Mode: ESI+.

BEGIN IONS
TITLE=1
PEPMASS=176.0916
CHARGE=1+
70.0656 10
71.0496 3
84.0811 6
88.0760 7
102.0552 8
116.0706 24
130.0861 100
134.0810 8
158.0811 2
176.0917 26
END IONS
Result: C7H14NO4+; most likely C7H13NO4 as [M+H]+. No structure assigned. Confidence 0.92. It comes off at 1.1 min.
Ranked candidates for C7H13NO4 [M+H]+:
  2-(dimethylamino)pentanedioic acid, CN(C)C(CCC(=O)O)C(=O)O: 18%
  2-(ethylamino)pentanedioic acid, CCNC(CCC(=O)O)C(=O)O: 3%
  something else: 79%
Peak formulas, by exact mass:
  70.0656 = C4H8N+
  84.0811 = C5H10N+ (C2H4O4 lost)
  88.0760 = C4H10NO+ (C3H4O3 lost)
  102.0552 = C4H8NO2+ (C3H6O2 lost)
  116.0706 = C5H10NO2+ (C2H4O2 lost)
  130.0861 = C6H12NO2+ (CH2O2 lost)
  134.0810 = C5H12NO3+ (C2H2O lost)
  176.0917 = precursor

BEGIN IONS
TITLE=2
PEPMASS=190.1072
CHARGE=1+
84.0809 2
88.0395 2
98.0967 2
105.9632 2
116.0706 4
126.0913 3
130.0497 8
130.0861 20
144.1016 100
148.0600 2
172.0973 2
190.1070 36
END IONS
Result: Ion formula C8H16NO4+; adduct and structure open. Confidence 1.00. It comes off at 1.1 min.
Peak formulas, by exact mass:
  116.0706 = C5H10NO2+ (C3H6O2 lost)
  130.0497 = C5H8NO3+ (C3H8O lost)
  130.0861 = C6H12NO2+ (C2H4O2 lost)
  144.1016 = C7H14NO2+ (CH2O2 lost)
  190.1070 = precursor

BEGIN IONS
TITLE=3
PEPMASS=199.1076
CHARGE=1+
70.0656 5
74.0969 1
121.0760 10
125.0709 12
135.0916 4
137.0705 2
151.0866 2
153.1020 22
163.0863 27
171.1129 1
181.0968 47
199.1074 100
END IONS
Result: C9H15N2O3+; most likely C9H14N2O3 as [M+H]+. No structure assigned. Confidence 0.97. It comes off at 1.3 min.
Ranked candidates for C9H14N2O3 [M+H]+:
  2-Methyl-3-(2',3',4'-trihydroxybutyl)pyrazine, Cc1nccnc1CC(O)C(O)CO: 26%
  4-(6-methylpyrazin-2-yl)butane-1,2,3-triol, Cc1cncc(CC(O)C(O)CO)n1: 22%
  something else: 52%
Peak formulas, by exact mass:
  70.0656 = C4H8N+
  121.0760 = C7H9N2+ (C2H6O3 lost)
  125.0709 = C6H9N2O+ (C3H6O2 lost)
  135.0916 = C8H11N2+ (CH2O2 + H2O lost)
  137.0705 = C7H9N2O+ (C2H6O2 lost)
  153.1020 = C8H13N2O+ (CH2O2 lost)
  163.0863 = C9H11N2O+ (2 H2O lost)
  181.0968 = C9H13N2O2+ (H2O lost)
  199.1074 = precursor

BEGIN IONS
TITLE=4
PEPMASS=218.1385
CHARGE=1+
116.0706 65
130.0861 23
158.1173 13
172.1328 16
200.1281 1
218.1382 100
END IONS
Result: Ion formula C10H20NO4+; adduct and structure open. Confidence 1.00. It comes off at 1.4 min.
Peak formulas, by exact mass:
  116.0706 = C5H10NO2+
  130.0861 = C6H12NO2+ (C4H8O2 lost)
  158.1173 = C8H16NO2+ (C2H4O2 lost)
  172.1328 = C9H18NO2+ (CH2O2 lost)
  218.1382 = precursor

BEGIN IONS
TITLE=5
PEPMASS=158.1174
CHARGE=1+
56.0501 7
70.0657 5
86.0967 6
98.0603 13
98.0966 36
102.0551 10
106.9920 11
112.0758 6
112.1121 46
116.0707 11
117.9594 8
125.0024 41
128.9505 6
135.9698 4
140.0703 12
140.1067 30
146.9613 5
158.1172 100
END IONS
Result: Ion formula C8H16NO2+; adduct and structure open. Possibly formed in the source. Confidence 0.98. It comes off at 1.4 min.
Peak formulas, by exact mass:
  56.0501 = C3H6N+
  70.0657 = C4H8N+ (C4H8O2 lost)
  86.0967 = C5H12N+ (C3H4O2 lost)
  98.0603 = C5H8NO+ (C3H8O lost)
  98.0966 = C6H12N+ (C2H4O2 lost)
  102.0551 = C4H8NO2+ (C4H8 lost)
  112.0758 = C6H10NO+ (C2H6O lost)
  112.1121 = C7H14N+ (CH2O2 lost)
  116.0707 = C5H10NO2+ (C3H6 lost)
  140.1067 = C8H14NO+ (H2O lost)
  158.1172 = precursor

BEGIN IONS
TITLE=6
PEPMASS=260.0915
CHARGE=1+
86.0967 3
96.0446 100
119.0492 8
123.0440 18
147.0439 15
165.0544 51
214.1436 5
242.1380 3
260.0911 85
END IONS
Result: C14H14NO4+; most likely C14H14NO4 as [M]+. No structure assigned. Confidence 0.91. It comes off at 1.4 min.
Ranked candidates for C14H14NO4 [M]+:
  O=C(O)C(Cc1ccc(O)cc1)[n+]1cccc(O)c1 (in silico): 21%
  something else: 79%
Peak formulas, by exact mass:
  96.0446 = C5H6NO+
  119.0492 = C8H7O+
  123.0440 = C7H7O2+
  147.0439 = C9H7O2+
  165.0544 = C9H9O3+ (C5H5NO lost)
  260.0911 = precursor

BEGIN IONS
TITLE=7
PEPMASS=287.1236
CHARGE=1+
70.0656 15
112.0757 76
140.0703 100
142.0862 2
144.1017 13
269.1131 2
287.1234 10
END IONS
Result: C12H19N2O6+; most likely C12H18N2O6 as [M+H]+. No structure assigned. Confidence 0.99. It comes off at 1.5 min.
Ranked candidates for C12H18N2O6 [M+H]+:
  CC(=O)N1CCCC1C(=O)NC(CCC(=O)O)C(=O)O (in silico): 10%
  something else: 90%
Peak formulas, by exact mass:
  70.0656 = C4H8N+
  112.0757 = C6H10NO+
  140.0703 = C7H10NO2+
  144.1017 = C7H14NO2+
  287.1234 = precursor

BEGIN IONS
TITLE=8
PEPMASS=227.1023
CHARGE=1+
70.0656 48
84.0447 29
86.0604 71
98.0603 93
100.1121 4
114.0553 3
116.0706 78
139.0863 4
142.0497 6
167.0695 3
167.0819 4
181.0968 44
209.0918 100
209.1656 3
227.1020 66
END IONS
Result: C10H15N2O4+; most likely C10H14N2O4 as [M+H]+. No structure assigned. Likely class: Carboxylic acids and derivatives. Confidence 0.70. It comes off at 1.5 min.
Peak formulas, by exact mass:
  70.0656 = C4H8N+
  84.0447 = C4H6NO+
  86.0604 = C4H8NO+
  98.0603 = C5H8NO+
  116.0706 = C5H10NO2+
  142.0497 = C6H8NO3+ (C4H7NO lost)
  181.0968 = C9H13N2O2+ (CH2O2 lost)
  209.0918 = C10H13N2O3+ (H2O lost)
  227.1020 = precursor

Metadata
Source: Solanum asperum
MS platform: Q Exactive Plus
Preparation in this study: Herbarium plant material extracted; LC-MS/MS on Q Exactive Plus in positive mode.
This injection: method: positive mode, Q Exactive Plus; material: herbarium plant specimen
Project: RFA Herbarium Solanum samples 2018
Accession: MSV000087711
